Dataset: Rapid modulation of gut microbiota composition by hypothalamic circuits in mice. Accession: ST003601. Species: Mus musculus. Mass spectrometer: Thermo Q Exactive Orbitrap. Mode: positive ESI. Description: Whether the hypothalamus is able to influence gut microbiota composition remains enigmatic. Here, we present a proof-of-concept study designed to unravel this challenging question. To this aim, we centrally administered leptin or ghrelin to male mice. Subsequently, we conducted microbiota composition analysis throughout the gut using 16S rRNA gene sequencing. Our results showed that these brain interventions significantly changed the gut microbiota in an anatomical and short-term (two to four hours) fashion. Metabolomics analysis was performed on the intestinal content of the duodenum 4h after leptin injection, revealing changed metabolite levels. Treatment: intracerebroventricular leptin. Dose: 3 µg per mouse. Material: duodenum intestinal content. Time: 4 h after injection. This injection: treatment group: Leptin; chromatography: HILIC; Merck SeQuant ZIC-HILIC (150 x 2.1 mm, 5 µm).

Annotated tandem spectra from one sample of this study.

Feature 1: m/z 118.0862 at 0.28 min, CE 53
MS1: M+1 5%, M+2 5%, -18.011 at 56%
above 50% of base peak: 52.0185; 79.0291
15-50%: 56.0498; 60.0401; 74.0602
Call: The ion is C5H12NO2+.
Peak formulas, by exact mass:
- 52.0185: C3H2N+ (loss of C2H10O2)
- 56.0498: C3H6N+ (loss of C2H6O2)
- 74.0602: C3H8NO+ (loss of C2H4O)

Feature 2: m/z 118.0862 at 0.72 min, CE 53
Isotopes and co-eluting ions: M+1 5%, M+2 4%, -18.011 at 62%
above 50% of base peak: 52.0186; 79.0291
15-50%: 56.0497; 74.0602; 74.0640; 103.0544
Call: The ion is C5H12NO2+.
Peak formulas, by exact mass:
- 52.0186: C3H2N+ (loss of C2H10O2)
- 56.0497: C3H6N+ (loss of C2H6O2)
- 74.0602: C3H8NO+ (loss of C2H4O)

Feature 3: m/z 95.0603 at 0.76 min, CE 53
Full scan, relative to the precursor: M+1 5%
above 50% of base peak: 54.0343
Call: The ion is C5H7N2+.
Peak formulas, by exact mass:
- 54.0343: C3H4N+ (loss of C2H3N)

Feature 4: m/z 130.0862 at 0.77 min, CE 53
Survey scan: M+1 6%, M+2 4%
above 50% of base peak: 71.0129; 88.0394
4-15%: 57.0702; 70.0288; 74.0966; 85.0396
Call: C6H12NO2+; most likely C6H11NO2 as [M+H]+. No structure assigned.
Peak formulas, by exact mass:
- 57.0702: C4H9+ (loss of C2H3NO2)
- 70.0288: C3H4NO+ (loss of C3H8O)
- 71.0129: C3H3O2+ (loss of C3H9N)
- 74.0966: C4H12N+ (loss of C2O2)
- 88.0394: C3H6NO2+ (loss of C3H6)
Ranked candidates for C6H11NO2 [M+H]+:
- CC(C)NC(=O)C=CO (in silico): 0.09
- 3-propoxyprop-2-enamide, CCCOC=CC(N)=O: 0.03
- 3-hydroxy-N-propylprop-2-enamide, CCCNC(=O)C=CO: 0.03
- other: 0.85

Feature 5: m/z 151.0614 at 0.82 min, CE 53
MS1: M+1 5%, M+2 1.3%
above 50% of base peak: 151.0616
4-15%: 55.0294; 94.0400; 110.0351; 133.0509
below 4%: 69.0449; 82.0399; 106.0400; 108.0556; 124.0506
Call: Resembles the [M+H]+ spectrum of Hypoxanthine (O=c1[nH]cnc2[nH]cnc12, m/z 137.0458); the precursor differs by +CH2. That gives C6H6N4O ([M+H]+). The formula is firmer than the structure.
Peak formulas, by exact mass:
- 55.0294: C2H3N2+ (loss of C4H4N2O)
- 69.0449: C3H5N2+ (loss of C3H2N2O)
- 82.0399: C3H4N3+ (loss of C3H3NO)
- 94.0400: C4H4N3+ (loss of C2H3NO)
- 106.0400: C5H4N3+ (loss of CH3NO)
- 108.0556: C5H6N3+ (loss of HNCO)
- 110.0351: C4H4N3O+ (loss of C2H3N)
- 124.0506: C5H6N3O+ (loss of HCN)
- 133.0509: C6H5N4+ (loss of H2O)
- 151.0616: C6H7N4O+ precursor

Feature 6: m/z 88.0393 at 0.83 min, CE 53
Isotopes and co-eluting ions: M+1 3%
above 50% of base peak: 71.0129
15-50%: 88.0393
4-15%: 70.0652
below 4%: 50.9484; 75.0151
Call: The ion is C3H6NO2+.
Peak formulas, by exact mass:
- 71.0129: C3H3O2+ (loss of NH3)
- 88.0393: C3H6NO2+ precursor

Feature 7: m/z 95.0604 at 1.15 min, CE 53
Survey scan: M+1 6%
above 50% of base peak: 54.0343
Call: The ion is C5H7N2+.
Peak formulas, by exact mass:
- 54.0343: C3H4N+ (loss of C2H3N)

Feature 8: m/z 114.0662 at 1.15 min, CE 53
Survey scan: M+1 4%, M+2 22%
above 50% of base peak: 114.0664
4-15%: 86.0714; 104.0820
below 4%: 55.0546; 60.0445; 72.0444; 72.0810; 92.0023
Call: The ion is C4H8N3O+.
Peak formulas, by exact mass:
- 60.0445: C2H6NO+ (loss of C2H2N2)
- 72.0444: C3H6NO+ (loss of CH2N2)
- 86.0714: C3H8N3+ (loss of CO)
- 114.0664: C4H8N3O+ precursor
Ranked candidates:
- Creatinine, Cn1cc(O)nc1N as [M+H]+: 0.14
- Creatine, CN(CC(=O)O)C(=N)N as [M+H-H2O]+: 0.12
- other: 0.74

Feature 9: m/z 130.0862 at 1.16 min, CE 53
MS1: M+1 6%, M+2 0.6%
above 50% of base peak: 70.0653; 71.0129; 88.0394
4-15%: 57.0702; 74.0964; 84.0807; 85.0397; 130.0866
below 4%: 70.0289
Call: The ion is C6H12NO2+.
Peak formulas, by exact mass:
- 57.0702: C4H9+ (loss of C2H3NO2)
- 70.0653: C4H8N+ (loss of C2H4O2)
- 71.0129: C3H3O2+ (loss of C3H9N)
- 74.0964: C4H12N+ (loss of C2O2)
- 84.0807: C5H10N+ (loss of CH2O2)
- 88.0394: C3H6NO2+ (loss of C3H6)
- 130.0866: C6H12NO2+ precursor

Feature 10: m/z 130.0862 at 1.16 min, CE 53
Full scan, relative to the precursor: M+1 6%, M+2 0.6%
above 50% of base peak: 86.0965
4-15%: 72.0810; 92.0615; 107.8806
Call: The ion is C6H12NO2+.
Peak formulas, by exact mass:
- 72.0810: C4H10N+ (loss of C2H2O2)
- 86.0965: C5H12N+ (loss of CO2)

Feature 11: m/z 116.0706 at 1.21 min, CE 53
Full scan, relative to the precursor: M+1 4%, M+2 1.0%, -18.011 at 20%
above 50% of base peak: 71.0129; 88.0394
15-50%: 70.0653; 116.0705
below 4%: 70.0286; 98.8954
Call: C5H10NO2+; most likely C5H9NO2 as [M+H]+. No structure assigned.
Peak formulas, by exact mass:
- 70.0653: C4H8N+ (loss of CH2O2)
- 71.0129: C3H3O2+ (loss of C2H7N)
- 88.0394: C3H6NO2+ (loss of C2H4)
- 116.0705: C5H10NO2+ precursor

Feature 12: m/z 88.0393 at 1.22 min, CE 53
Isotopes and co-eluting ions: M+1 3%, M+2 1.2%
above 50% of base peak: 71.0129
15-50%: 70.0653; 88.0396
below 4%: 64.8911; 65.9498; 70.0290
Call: The ion is C3H6NO2+.
Peak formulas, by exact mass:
- 71.0129: C3H3O2+ (loss of NH3)
- 88.0396: C3H6NO2+ precursor

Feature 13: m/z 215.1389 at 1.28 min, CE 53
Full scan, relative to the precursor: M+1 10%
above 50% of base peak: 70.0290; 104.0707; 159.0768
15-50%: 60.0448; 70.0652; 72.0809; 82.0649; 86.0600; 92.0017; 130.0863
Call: C10H19N2O3+; most likely C10H18N2O3 as [M+H]+. No structure assigned.
Peak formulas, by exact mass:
- 60.0448: C2H6NO+ (loss of C8H13NO2)
- 70.0290: C3H4NO+ (loss of C7H15NO2)
- 70.0652: C4H8N+ (loss of C6H11NO3)
- 72.0809: C4H10N+ (loss of C6H9NO3)
- 82.0649: C5H8N+ (loss of C5H11NO3)
- 86.0600: C4H8NO+ (loss of C6H11NO2)
- 104.0707: C4H10NO2+ (loss of C6H9NO)
- 130.0863: C6H12NO2+ (loss of C4H7NO)
- 159.0768: C6H11N2O3+ (loss of C4H8)

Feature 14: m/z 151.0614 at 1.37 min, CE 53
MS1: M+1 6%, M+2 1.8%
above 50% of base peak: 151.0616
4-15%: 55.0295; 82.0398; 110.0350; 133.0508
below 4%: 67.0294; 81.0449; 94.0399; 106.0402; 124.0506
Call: Level 3: related to the [M+H]+ ion of Hypoxanthine, O=c1[nH]cnc2[nH]cnc12, with +CH2 (+14.0157 Da). So [M+H]+ of C6H6N4O. The scaffold is a hypothesis.
Peak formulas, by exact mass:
- 55.0295: C2H3N2+ (loss of C4H4N2O)
- 67.0294: C3H3N2+ (loss of C3H4N2O)
- 81.0449: C4H5N2+ (loss of C2H2N2O)
- 82.0398: C3H4N3+ (loss of C3H3NO)
- 94.0399: C4H4N3+ (loss of C2H3NO)
- 106.0402: C5H4N3+ (loss of CH3NO)
- 110.0350: C4H4N3O+ (loss of C2H3N)
- 124.0506: C5H6N3O+ (loss of HCN)
- 133.0508: C6H5N4+ (loss of H2O)
- 151.0616: C6H7N4O+ precursor

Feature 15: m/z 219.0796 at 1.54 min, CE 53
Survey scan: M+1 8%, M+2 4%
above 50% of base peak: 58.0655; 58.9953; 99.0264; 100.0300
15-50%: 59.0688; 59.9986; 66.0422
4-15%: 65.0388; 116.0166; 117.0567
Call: C8H15N2O3S+; most likely C8H14N2O3S as [M+H]+. No structure assigned. Class: Carboxylic acids and derivatives.
Peak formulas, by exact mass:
- 58.0655: C3H8N+ (loss of C5H7NO3S)
- 58.9953: C2H3S+ (loss of C6H12N2O3)
- 65.0388: C5H5+ (loss of C3H10N2O3S)
- 99.0264: C5H7S+ (loss of C3H8N2O3)
- 116.0166: C4H6NOS+ (loss of C4H9NO2)
- 117.0567: C8H7N+•
Ranked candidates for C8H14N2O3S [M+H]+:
- CC1(C)NC(C(=O)NCC(=O)O)CS1 (in silico): 0.12
- CCC1NC(C(=O)NCC(=O)O)CS1 (in silico): 0.05
- other: 0.83

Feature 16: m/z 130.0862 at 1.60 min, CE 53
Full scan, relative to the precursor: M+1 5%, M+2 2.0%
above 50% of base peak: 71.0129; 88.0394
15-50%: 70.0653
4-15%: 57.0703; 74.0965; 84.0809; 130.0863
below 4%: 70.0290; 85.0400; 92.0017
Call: C6H12NO2+; most likely C6H11NO2 as [M+H]+. No structure assigned.
Peak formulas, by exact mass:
- 57.0703: C4H9+ (loss of C2H3NO2)
- 70.0653: C4H8N+ (loss of C2H4O2)
- 71.0129: C3H3O2+ (loss of C3H9N)
- 74.0965: C4H12N+ (loss of C2O2)
- 84.0809: C5H10N+ (loss of CH2O2)
- 88.0394: C3H6NO2+ (loss of C3H6)
- 130.0863: C6H12NO2+ precursor
Ranked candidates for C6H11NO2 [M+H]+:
- CC(C)NC(=O)C=CO (in silico): 0.09
- 3-propoxyprop-2-enamide, CCCOC=CC(N)=O: 0.03
- 3-hydroxy-N-propylprop-2-enamide, CCCNC(=O)C=CO: 0.03
- other: 0.85

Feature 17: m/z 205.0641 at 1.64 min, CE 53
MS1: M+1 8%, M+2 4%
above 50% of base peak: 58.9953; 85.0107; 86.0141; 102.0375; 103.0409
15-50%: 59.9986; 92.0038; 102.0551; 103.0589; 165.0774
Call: The ion is C7H13N2O3S+. Class: Carboxylic acids and derivatives.
Peak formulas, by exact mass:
- 58.9953: C2H3S+ (loss of C5H10N2O3)
- 85.0107: C4H5S+ (loss of C3H8N2O3)
- 102.0375: C4H8NS+ (loss of C3H5NO3)
- 102.0551: C4H8NO2+ (loss of C3H5NOS)
- 103.0409: C7H5N+•
Ranked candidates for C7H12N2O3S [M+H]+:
- C=CSCC(N)C(=O)NCC(=O)O (in silico): 0.14
- 2-[(2-methyl-1,3-thiazolidine-4-carbonyl)amino]acetic acid, CC1NC(C(=O)NCC(=O)O)CS1: 0.03
- other: 0.83

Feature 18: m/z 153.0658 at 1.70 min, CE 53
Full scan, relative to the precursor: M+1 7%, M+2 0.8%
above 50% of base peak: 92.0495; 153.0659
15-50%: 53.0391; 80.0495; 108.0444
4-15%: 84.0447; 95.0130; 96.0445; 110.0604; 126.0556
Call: C7H8N2O2, [M+H]+: Cn1ccc(=O)c(C(=N)O)c1 or an isomer (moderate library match). (Pyridines and derivatives).
Peak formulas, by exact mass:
- 53.0391: C4H5+ (loss of C3H4N2O2)
- 80.0495: C5H6N+ (loss of C2H3NO2)
- 84.0447: C4H6NO+ (loss of C3H3NO)
- 92.0495: C6H6N+ (loss of CH3NO2)
- 95.0130: C5H3O2+ (loss of C2H6N2)
- 108.0444: C6H6NO+ (loss of CH3NO)
- 153.0659: C7H9N2O2+ precursor

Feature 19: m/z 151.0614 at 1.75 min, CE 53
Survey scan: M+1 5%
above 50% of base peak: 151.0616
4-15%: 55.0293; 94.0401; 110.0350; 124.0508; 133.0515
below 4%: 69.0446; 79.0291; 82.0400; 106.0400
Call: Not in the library, but it fragments like Hypoxanthine (O=c1[nH]cnc2[nH]cnc12) offset by +14.0157 = +CH2. Formula C6H6N4O, [M+H]+. The scaffold is a hypothesis.
Peak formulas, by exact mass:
- 55.0293: C2H3N2+ (loss of C4H4N2O)
- 69.0446: C3H5N2+ (loss of C3H2N2O)
- 79.0291: C4H3N2+ (loss of C2H4N2O)
- 82.0400: C3H4N3+ (loss of C3H3NO)
- 94.0401: C4H4N3+ (loss of C2H3NO)
- 106.0400: C5H4N3+ (loss of CH3NO)
- 110.0350: C4H4N3O+ (loss of C2H3N)
- 124.0508: C5H6N3O+ (loss of HCN)
- 133.0515: C6H5N4+ (loss of H2O)
- 151.0616: C6H7N4O+ precursor

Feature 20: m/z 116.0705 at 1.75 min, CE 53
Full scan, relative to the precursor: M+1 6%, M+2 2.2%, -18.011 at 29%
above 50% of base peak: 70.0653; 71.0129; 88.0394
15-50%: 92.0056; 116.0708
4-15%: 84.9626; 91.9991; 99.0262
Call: C5H10NO2+; most likely C5H9NO2 as [M+H]+. No structure assigned.
Peak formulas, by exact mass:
- 70.0653: C4H8N+ (loss of CH2O2)
- 71.0129: C3H3O2+ (loss of C2H7N)
- 88.0394: C3H6NO2+ (loss of C2H4)
- 116.0708: C5H10NO2+ precursor

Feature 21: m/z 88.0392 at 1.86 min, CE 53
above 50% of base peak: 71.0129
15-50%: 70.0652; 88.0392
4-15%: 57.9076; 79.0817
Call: The ion is C3H6NO2+.
Peak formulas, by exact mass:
- 71.0129: C3H3O2+ (loss of NH3)
- 88.0392: C3H6NO2+ precursor

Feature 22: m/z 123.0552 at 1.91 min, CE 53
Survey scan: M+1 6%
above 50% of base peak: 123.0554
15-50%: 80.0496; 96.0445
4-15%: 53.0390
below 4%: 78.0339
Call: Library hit: Nicotinamide; C6H6N2O; [M+H]+; NC(=O)c1cccnc1. Regioisomers cannot be ruled out by MS2. Belongs to Organoheterocyclic compounds > Pyridines and derivatives.
Peak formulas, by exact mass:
- 53.0390: C4H5+ (loss of C2H2N2O)
- 78.0339: C5H4N+ (loss of CH3NO)
- 80.0496: C5H6N+ (loss of HNCO)
- 96.0445: C5H6NO+ (loss of HCN)
- 123.0554: C6H7N2O+ precursor

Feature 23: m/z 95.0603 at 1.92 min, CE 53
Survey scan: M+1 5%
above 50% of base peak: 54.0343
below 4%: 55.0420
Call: The ion is C5H7N2+.
Peak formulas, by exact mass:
- 54.0343: C3H4N+ (loss of C2H3N)

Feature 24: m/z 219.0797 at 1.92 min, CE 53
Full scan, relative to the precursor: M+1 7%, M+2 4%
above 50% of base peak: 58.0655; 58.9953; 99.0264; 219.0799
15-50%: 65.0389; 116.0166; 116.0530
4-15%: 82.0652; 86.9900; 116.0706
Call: C8H15N2O3S+; most likely C8H14N2O3S as [M+H]+. No structure assigned. Class: Carboxylic acids and derivatives.
Peak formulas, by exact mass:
- 58.0655: C3H8N+ (loss of C5H7NO3S)
- 58.9953: C2H3S+ (loss of C6H12N2O3)
- 65.0389: C5H5+ (loss of C3H10N2O3S)
- 82.0652: C5H8N+ (loss of C3H7NO3S)
- 86.9900: C3H3OS+ (loss of C5H12N2O2)
- 99.0264: C5H7S+ (loss of C3H8N2O3)
- 116.0166: C4H6NOS+ (loss of C4H9NO2)
- 116.0530: C5H10NS+ (loss of C3H5NO3)
- 116.0706: C5H10NO2+ (loss of C3H5NOS)
- 219.0799: C8H15N2O3S+ precursor
Ranked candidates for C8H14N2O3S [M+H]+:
- CC1(C)NC(C(=O)NCC(=O)O)CS1 (in silico): 0.18
- CCC1NC(C(=O)NCC(=O)O)CS1 (in silico): 0.04
- other: 0.78

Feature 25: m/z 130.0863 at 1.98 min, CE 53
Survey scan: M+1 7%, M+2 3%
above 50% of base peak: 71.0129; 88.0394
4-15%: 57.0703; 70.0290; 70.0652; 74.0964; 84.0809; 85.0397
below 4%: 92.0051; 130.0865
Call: C6H12NO2+; most likely C6H11NO2 as [M+H]+. No structure assigned.
Peak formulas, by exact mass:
- 57.0703: C4H9+ (loss of C2H3NO2)
- 70.0290: C3H4NO+ (loss of C3H8O)
- 70.0652: C4H8N+ (loss of C2H4O2)
- 71.0129: C3H3O2+ (loss of C3H9N)
- 74.0964: C4H12N+ (loss of C2O2)
- 84.0809: C5H10N+ (loss of CH2O2)
- 88.0394: C3H6NO2+ (loss of C3H6)
- 130.0865: C6H12NO2+ precursor
Ranked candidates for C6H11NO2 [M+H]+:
- CC(C)NC(=O)C=CO (in silico): 0.09
- 3-propoxyprop-2-enamide, CCCOC=CC(N)=O: 0.03
- 3-hydroxy-N-propylprop-2-enamide, CCCNC(=O)C=CO: 0.03
- other: 0.85

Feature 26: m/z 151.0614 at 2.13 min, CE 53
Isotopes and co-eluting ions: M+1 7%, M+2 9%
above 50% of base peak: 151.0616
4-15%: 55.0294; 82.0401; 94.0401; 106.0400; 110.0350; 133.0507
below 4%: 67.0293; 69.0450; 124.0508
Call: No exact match. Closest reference: Hypoxanthine, O=c1[nH]cnc2[nH]cnc12 ([M+H]+ 137.0458), shifted by +14.0157 (+CH2). Ion C6H7N4O+, neutral C6H6N4O. The formula is firmer than the structure.
Peak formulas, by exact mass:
- 55.0294: C2H3N2+ (loss of C4H4N2O)
- 67.0293: C3H3N2+ (loss of C3H4N2O)
- 69.0450: C3H5N2+ (loss of C3H2N2O)
- 82.0401: C3H4N3+ (loss of C3H3NO)
- 94.0401: C4H4N3+ (loss of C2H3NO)
- 106.0400: C5H4N3+ (loss of CH3NO)
- 110.0350: C4H4N3O+ (loss of C2H3N)
- 124.0508: C5H6N3O+ (loss of HCN)
- 133.0507: C6H5N4+ (loss of H2O)
- 151.0616: C6H7N4O+ precursor

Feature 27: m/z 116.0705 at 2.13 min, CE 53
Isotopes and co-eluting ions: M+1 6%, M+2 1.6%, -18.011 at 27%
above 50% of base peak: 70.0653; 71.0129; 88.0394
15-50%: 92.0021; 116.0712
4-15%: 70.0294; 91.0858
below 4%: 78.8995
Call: C5H10NO2+; most likely C5H9NO2 as [M+H]+. No structure assigned.
Peak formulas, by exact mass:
- 70.0294: C3H4NO+ (loss of C2H6O)
- 70.0653: C4H8N+ (loss of CH2O2)
- 71.0129: C3H3O2+ (loss of C2H7N)
- 88.0394: C3H6NO2+ (loss of C2H4)
- 116.0712: C5H10NO2+ precursor

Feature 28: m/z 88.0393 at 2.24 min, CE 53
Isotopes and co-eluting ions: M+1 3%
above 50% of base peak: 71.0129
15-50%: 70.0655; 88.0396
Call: The ion is C3H6NO2+.
Peak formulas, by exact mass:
- 71.0129: C3H3O2+ (loss of NH3)
- 88.0396: C3H6NO2+ precursor

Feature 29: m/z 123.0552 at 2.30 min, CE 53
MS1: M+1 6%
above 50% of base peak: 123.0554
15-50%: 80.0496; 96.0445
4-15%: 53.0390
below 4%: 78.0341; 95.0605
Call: Neutral formula C6H6N2O ([M+H]+); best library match Nicotinamide, SMILES NC(=O)c1cccnc1. Belongs to Organoheterocyclic compounds > Pyridines and derivatives.
Peak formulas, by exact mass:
- 53.0390: C4H5+ (loss of C2H2N2O)
- 78.0341: C5H4N+ (loss of CH3NO)
- 80.0496: C5H6N+ (loss of HNCO)
- 96.0445: C5H6NO+ (loss of HCN)
- 123.0554: C6H7N2O+ precursor

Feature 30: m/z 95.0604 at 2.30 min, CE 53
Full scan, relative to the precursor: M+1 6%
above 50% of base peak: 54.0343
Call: The ion is C5H7N2+.
Peak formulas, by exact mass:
- 54.0343: C3H4N+ (loss of C2H3N)

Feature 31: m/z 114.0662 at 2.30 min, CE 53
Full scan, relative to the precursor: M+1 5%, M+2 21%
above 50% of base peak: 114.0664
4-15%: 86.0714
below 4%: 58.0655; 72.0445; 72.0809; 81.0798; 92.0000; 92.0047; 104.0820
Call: The ion is C4H8N3O+.
Peak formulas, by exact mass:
- 58.0655: C3H8N+ (loss of CN2O)
- 72.0445: C3H6NO+ (loss of CH2N2)
- 86.0714: C3H8N3+ (loss of CO)
- 114.0664: C4H8N3O+ precursor
Ranked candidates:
- Creatinine, Cn1cc(O)nc1N as [M+H]+: 0.14
- Creatine, CN(CC(=O)O)C(=N)N as [M+H-H2O]+: 0.12
- other: 0.74

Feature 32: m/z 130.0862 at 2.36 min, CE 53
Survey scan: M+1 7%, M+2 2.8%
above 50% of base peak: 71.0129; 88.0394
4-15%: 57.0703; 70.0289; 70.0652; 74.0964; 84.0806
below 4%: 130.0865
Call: The ion is C6H12NO2+.
Peak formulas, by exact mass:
- 57.0703: C4H9+ (loss of C2H3NO2)
- 70.0289: C3H4NO+ (loss of C3H8O)
- 70.0652: C4H8N+ (loss of C2H4O2)
- 71.0129: C3H3O2+ (loss of C3H9N)
- 74.0964: C4H12N+ (loss of C2O2)
- 84.0806: C5H10N+ (loss of CH2O2)
- 88.0394: C3H6NO2+ (loss of C3H6)
- 130.0865: C6H12NO2+ precursor

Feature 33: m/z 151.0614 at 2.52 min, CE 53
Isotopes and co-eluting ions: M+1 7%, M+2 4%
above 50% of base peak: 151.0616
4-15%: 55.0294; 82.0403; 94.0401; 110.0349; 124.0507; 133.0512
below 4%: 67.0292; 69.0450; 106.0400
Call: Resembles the [M+H]+ spectrum of Hypoxanthine (O=c1[nH]cnc2[nH]cnc12, m/z 137.0458); the precursor differs by +CH2. Likely C6H6N4O, observed as [M+H]+. The link is tentative.
Peak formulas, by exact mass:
- 55.0294: C2H3N2+ (loss of C4H4N2O)
- 67.0292: C3H3N2+ (loss of C3H4N2O)
- 69.0450: C3H5N2+ (loss of C3H2N2O)
- 82.0403: C3H4N3+ (loss of C3H3NO)
- 94.0401: C4H4N3+ (loss of C2H3NO)
- 106.0400: C5H4N3+ (loss of CH3NO)
- 110.0349: C4H4N3O+ (loss of C2H3N)
- 124.0507: C5H6N3O+ (loss of HCN)
- 133.0512: C6H5N4+ (loss of H2O)
- 151.0616: C6H7N4O+ precursor

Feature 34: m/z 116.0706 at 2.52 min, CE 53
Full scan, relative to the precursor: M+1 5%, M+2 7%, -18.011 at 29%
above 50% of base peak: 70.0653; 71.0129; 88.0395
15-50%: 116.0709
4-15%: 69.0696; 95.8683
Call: C5H10NO2+; most likely C5H9NO2 as [M+H]+. No structure assigned.
Peak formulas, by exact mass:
- 70.0653: C4H8N+ (loss of CH2O2)
- 71.0129: C3H3O2+ (loss of C2H7N)
- 88.0395: C3H6NO2+ (loss of C2H4)
- 116.0709: C5H10NO2+ precursor

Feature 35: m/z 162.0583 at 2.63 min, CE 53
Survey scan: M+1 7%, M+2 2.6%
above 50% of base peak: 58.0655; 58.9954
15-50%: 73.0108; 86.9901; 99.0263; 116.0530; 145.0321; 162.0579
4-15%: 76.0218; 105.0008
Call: C6H12NO2S+; most likely C6H11NO2S as [M+H]+. No structure assigned. Class: Carboxylic acids and derivatives.
Peak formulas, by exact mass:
- 58.0655: C3H8N+ (loss of C3H4O2S)
- 58.9954: C2H3S+ (loss of C4H9NO2)
- 73.0108: C3H5S+ (loss of C3H7NO2)
- 76.0218: C2H6NS+ (loss of C4H6O2)
- 86.9901: C3H3OS+ (loss of C3H9NO)
- 99.0263: C5H7S+ (loss of CH5NO2)
- 105.0008: C3H5O2S+ (loss of C3H7N)
- 116.0530: C5H10NS+ (loss of CH2O2)
- 145.0321: C6H9O2S+ (loss of NH3)
- 162.0579: C6H12NO2S+ precursor
Ranked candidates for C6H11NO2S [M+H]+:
- CC1(C)NC(C(=O)O)CS1: 0.29
- 2-ethyl-1,3-thiazolidine-4-carboxylic acid, CCC1NC(C(=O)O)CS1: 0.24
- 6-methylthiomorpholine-3-carboxylic acid, CC1CNC(C(=O)O)CS1: 0.04
- other: 0.43

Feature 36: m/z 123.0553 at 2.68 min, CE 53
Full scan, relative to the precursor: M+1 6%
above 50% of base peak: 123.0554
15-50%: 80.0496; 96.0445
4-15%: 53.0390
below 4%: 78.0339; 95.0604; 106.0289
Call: Putatively Nicotinamide (C6H6N2O, [M+H]+): NC(=O)c1cccnc1. (Pyridines and derivatives).
Peak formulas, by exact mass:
- 53.0390: C4H5+ (loss of C2H2N2O)
- 78.0339: C5H4N+ (loss of CH3NO)
- 80.0496: C5H6N+ (loss of HNCO)
- 96.0445: C5H6NO+ (loss of HCN)
- 106.0289: C6H4NO+ (loss of NH3)
- 123.0554: C6H7N2O+ precursor

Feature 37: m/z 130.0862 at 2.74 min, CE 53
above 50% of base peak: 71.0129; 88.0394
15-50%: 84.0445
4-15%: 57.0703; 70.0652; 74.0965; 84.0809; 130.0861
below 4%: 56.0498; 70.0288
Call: C6H12NO2+; most likely C6H11NO2 as [M+H]+. No structure assigned.
Peak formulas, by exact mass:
- 57.0703: C4H9+ (loss of C2H3NO2)
- 70.0652: C4H8N+ (loss of C2H4O2)
- 71.0129: C3H3O2+ (loss of C3H9N)
- 74.0965: C4H12N+ (loss of C2O2)
- 84.0445: C4H6NO+ (loss of C2H6O)
- 84.0809: C5H10N+ (loss of CH2O2)
- 88.0394: C3H6NO2+ (loss of C3H6)
- 130.0861: C6H12NO2+ precursor
Ranked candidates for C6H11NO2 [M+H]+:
- CC(C)NC(=O)C=CO (in silico): 0.09
- 3-propoxyprop-2-enamide, CCCOC=CC(N)=O: 0.03
- 3-hydroxy-N-propylprop-2-enamide, CCCNC(=O)C=CO: 0.03
- other: 0.85

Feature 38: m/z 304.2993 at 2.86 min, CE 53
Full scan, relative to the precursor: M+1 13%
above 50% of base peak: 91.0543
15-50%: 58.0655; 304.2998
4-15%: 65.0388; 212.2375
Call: [M]+ of C21H38N: Benzododecinium, CCCCCCCCCCCC[N+](C)(C)Cc1ccccc1, or an isomer much like it. Class: Benzene and substituted derivatives.
Peak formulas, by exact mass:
- 58.0655: C3H8N+
- 65.0388: C5H5+
- 91.0543: C7H7+
- 212.2375: C14H30N+ (loss of C7H8)
- 304.2998: C21H38N+ precursor
Ranked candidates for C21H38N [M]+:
- Benzododecinium, CCCCCCCCCCCC[N+](C)(C)Cc1ccccc1: 0.96
- other: 0.04
